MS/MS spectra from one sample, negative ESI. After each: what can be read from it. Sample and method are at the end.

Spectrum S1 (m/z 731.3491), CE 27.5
59.014   100.0 (C2H3O2-)
71.014   54.4 (C3H3O2-)
73.030   16.6 (C3H5O2-)
85.030   26.0 (C4H5O2-)
89.024   17.1 (C3H5O3-)
96.960   23.8
101.024   34.2 (C4H5O3-)
113.024   28.8 (C5H5O3-)
454.198   13.5
617.261   14.3 (C32H41O12-)
627.338   80.8 (C32H51O12-)
628.344   14.7
629.356   11.7 (C32H53O12-)
645.349   51.0
Best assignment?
Ion C35H55O16-, likely [M-H]- of C35H56O16; structure open.

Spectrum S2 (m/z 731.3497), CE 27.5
59.014   83.0 (C2H3O2-)
71.014   42.9 (C3H3O2-)
73.030   11.5 (C3H5O2-)
83.014   11.5 (C4H3O2-)
85.030   25.9 (C4H5O2-)
96.960   52.7
101.025   27.3 (C4H5O3-)
113.024   17.6 (C5H5O3-)
627.338   100.0 (C32H51O12-)
628.340   10.6
629.356   11.4
645.349   65.4 (C32H53O13- loss of C3H2O3)
646.353   11.5
687.358   11.5
Identity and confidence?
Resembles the [M-H]- spectrum of a known compound (C=C1C(OC2OC(CO)C(O)C(O)C2O)CC2C(C)(C)C(O)CCC2(C)C1CCC(C)=CCOC(=O)CC(=O)O, m/z 569.2967); the precursor differs by +C6H10O5. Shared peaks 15, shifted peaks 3. So [M-H]- of C35H56O16. The link is tentative.

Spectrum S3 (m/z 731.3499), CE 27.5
59.014   54.1 (C2H3O2-)
71.014   40.9 (C3H3O2-)
73.029   16.4 (C3H5O2-)
83.014   9.1 (C4H3O2-)
85.030   23.9 (C4H5O2-)
101.024   25.4 (C4H5O3-)
113.025   19.9 (C5H5O3-)
125.024   7.4 (C6H5O3-)
483.299   7.0 (C26H43O8-)
627.338   100.0 (C32H51O12-)
628.342   17.3
645.349   56.2 (C32H53O13- loss of C3H2O3)
646.354   11.0
687.358   7.6
Identity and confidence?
Level 3: related to the [M-H]- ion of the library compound, C=C1C(OC2OC(CO)C(O)C(O)C2O)CC2C(C)(C)C(O)CCC2(C)C1CCC(C)=CCOC(=O)CC(=O)O, with +C6H10O5 (+162.0528 Da). 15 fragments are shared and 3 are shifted. So [M-H]- of C35H56O16. The scaffold is a hypothesis.

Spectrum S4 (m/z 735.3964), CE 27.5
59.014   42.1 (C2H3O2-)
61.988   16.7
71.014   11.9 (C3H3O2-)
205.159   13.5 (C14H21O-)
232.147   9.2
233.154   19.7 (C15H21O2-)
235.134   18.3 (C14H19O3-)
249.149   36.9 (C15H21O3-)
250.157   27.8 (C15H22O3-•)
251.165   20.1
457.244   7.0 (C23H37O9-)
649.395   7.8
691.406   100.0 (C38H59O11- loss of CO2)
692.409   16.3
Identity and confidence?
Ion formula C39H59O13-; adduct and structure open.

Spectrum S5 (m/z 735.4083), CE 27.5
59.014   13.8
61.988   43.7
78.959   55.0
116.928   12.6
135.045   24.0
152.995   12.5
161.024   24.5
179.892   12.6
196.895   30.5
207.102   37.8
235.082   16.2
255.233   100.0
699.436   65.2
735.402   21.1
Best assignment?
Unassigned.

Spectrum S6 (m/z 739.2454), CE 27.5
59.014   100.0 (C2H3O2-)
71.014   28.1 (C3H3O2-)
73.029   48.1 (C3H5O2-)
83.014   12.1 (C4H3O2-)
85.029   3.8
89.024   8.8 (C3H5O3-)
101.024   40.5 (C4H5O3-)
113.025   14.3 (C5H5O3-)
119.035   5.0 (C4H7O4-)
131.035   4.2 (C5H7O4-)
143.035   3.8
149.045   8.7 (C5H9O5-)
161.046   13.5 (C6H9O5-)
221.066   3.2
What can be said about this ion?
Ion formula C34H43O18-; adduct and structure open.

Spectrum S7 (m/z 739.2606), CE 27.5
136.017   20.0 (C7H4O3-•)
151.040   18.2 (C8H7O3-)
269.046   6.4 (C15H9O5-)
281.045   8.8
296.069   9.2
299.093   6.0 (C17H15O5-)
311.093   6.6 (C18H15O5-)
475.183   9.3 (C21H31O12-)
487.137   5.2
502.162   5.3
505.187   59.4 (C29H29O8-)
506.189   8.0
517.187   100.0 (C30H29O8-)
518.190   13.3
Best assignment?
Ion C38H43O15-, likely [M-H]- of C38H44O15; structure open.

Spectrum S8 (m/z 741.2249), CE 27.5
60.993   17.3 (CHO3-)
88.988   100.0 (C2HO4-)
89.024   3.9
What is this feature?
Ion formula C33H41O19-; adduct and structure open.

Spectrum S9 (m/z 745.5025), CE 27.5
61.988   20.2
78.959   28.6 (O3P-)
152.996   34.5 (C3H6O5P-)
253.217   15.4
255.233   100.0 (C16H31O2-)
256.236   11.8
279.233   50.1 (C18H31O2-)
280.237   7.1
281.248   35.9
451.882   5.7
453.681   5.7
509.286   39.5
620.652   5.8
745.501   67.0 (C40H74O10P- (precursor))
What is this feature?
[M-H]- of PG 16:0_18:2, C40H75O10P (rule-based lipid annotation).

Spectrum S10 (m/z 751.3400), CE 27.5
59.014   100.0 (C2H3O2-)
71.014   13.3 (C3H3O2-)
73.030   4.2 (C3H5O2-)
85.029   5.4 (C4H5O2-)
101.024   6.2 (C4H5O3-)
113.025   4.9 (C5H5O3-)
161.046   3.7
289.166   11.0 (C14H25O6-)
331.175   3.7
Which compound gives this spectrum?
Ion formula probably C34H55O18-.

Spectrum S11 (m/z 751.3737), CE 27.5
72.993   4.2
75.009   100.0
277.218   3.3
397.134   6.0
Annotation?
Unassigned.

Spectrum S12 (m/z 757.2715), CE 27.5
121.030   13.5 (C7H5O2-)
122.038   11.9 (C7H6O2-•)
135.045   11.1 (C8H7O2-)
136.017   29.7 (C7H4O3-•)
149.024   27.6 (C8H5O3-)
150.032   51.8 (C8H6O3-•)
151.040   38.6 (C8H7O3-)
165.056   50.3 (C9H9O3-)
190.063   11.3 (C11H10O3-•)
195.066   28.2 (C10H11O4-)
357.134   33.9
505.187   100.0 (C29H29O8-)
506.190   15.0
553.208   34.2 (C30H33O10-)
Best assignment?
Ion C38H45O16-, likely [M-H]- of C38H46O16; structure open. Class: Lignan glycosides.

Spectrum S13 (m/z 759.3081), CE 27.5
59.014   100.0 (C2H3O2-)
71.014   27.1 (C3H3O2-)
73.030   6.8 (C3H5O2-)
85.029   9.4 (C4H5O2-)
89.024   9.9 (C3H5O3-)
101.024   12.7 (C4H5O3-)
113.025   16.8 (C5H5O3-)
135.045   11.2 (C8H7O2-)
551.287   20.3 (C29H43O10-)
569.297   45.7 (C29H45O11-)
570.299   7.0
587.306   15.1
611.305   9.8
629.318   17.5 (C31H49O13-)
What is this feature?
Ion formula C35H51O18-; adduct and structure open.

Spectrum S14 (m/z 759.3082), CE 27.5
59.014   100.0 (C2H3O2-)
71.014   37.6 (C3H3O2-)
73.029   22.9 (C3H5O2-)
85.029   9.4 (C4H5O2-)
89.024   18.9 (C3H5O3-)
101.024   25.0 (C4H5O3-)
113.025   20.1 (C5H5O3-)
119.035   7.5 (C4H7O4-)
551.286   13.6 (C29H43O10-)
569.297   30.8 (C29H45O11-)
587.309   10.3 (C29H47O12-)
611.309   8.8 (C31H47O12-)
629.318   11.8 (C31H49O13-)
715.388   13.8
Which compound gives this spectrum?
Ion formula C35H51O18-; adduct and structure open.

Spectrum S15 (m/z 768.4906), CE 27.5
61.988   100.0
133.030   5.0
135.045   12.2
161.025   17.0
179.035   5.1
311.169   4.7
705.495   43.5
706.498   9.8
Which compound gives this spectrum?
No annotation.

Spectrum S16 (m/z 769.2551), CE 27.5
59.014   22.8 (C2H3O2-)
71.014   18.3 (C3H3O2-)
101.024   10.4 (C4H5O3-)
133.014   18.4 (C4H5O5-)
329.139   13.0
341.140   9.4 (C20H21O5-)
476.169   13.0 (C24H28O10-•)
491.192   100.0 (C25H31O10-)
492.196   12.2
503.192   89.8 (C26H31O10-)
504.198   11.9
521.204   24.6 (C26H33O11-)
533.203   23.5 (C27H33O11-)
545.203   20.4 (C28H33O11-)
What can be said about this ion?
Ion C35H45O19-, likely [M-H]- of C35H46O19; structure open.

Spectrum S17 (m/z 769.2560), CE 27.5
59.014   18.2 (C2H3O2-)
71.014   10.8 (C3H3O2-)
101.024   7.5 (C4H5O3-)
326.117   8.5
329.139   11.8
341.139   8.9
476.169   10.5 (C24H28O10-•)
491.192   100.0 (C25H31O10-)
492.196   12.0
503.192   79.2 (C26H31O10-)
504.196   10.1
521.203   23.5 (C26H33O11-)
533.203   10.8 (C27H33O11-)
545.202   14.6
What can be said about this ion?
Ion C35H45O19-, likely [M-H]- of C35H46O19; structure open.

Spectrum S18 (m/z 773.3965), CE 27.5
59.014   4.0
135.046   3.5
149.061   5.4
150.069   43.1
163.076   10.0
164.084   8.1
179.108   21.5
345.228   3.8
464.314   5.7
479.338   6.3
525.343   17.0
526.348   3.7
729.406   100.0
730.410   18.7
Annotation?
No annotation.

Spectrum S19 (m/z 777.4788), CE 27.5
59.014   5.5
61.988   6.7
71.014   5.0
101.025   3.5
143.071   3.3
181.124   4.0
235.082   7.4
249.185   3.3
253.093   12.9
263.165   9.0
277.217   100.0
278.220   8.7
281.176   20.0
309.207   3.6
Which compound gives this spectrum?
No confident match or formula.

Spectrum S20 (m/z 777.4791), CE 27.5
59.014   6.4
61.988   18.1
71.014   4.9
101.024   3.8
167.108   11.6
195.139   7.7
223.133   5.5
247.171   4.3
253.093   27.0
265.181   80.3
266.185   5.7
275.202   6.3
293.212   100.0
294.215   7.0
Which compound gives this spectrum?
No confident match or formula.

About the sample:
Study organism: Adiantum capillus-veneris
Acquired on: Q Exactive
Dataset: Reference metabolome of Adiantum capillus-veneris, several tissues, redundant spectra removed
